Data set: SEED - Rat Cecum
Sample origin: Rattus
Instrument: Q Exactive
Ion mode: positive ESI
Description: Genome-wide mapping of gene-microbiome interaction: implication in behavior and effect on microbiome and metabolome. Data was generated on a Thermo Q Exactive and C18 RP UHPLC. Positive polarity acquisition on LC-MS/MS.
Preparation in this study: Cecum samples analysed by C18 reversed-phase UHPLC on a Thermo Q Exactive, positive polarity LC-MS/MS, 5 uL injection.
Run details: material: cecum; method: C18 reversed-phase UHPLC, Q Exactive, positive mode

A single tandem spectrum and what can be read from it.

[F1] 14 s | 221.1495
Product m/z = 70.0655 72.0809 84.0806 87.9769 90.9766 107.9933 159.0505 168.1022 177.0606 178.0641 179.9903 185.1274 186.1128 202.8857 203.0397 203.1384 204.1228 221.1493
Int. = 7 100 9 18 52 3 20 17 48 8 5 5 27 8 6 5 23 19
Ion C9H21N2O4+, likely [M+H]+ of C9H20N2O4; structure open.
Assigned peaks: 70.0655 C4H8N+; 72.0809 C4H10N+; 84.0806 C5H10N+; 168.1022 C9H14NO2+ (2 H2O + NH3 lost); 185.1274 C9H17N2O2+ (2 H2O lost); 186.1128 C9H16NO3+ (H2O + NH3 lost); 203.1384 C9H19N2O3+ (H2O lost); 204.1228 C9H18NO4+ (NH3 lost); 221.1493 C9H21N2O4+ precursor
Chance of each structure for C9H20N2O4 [M+H]+: NCCCCNCC(=O)C(O)C(O)CO (in silico) (0.17); other (0.83)
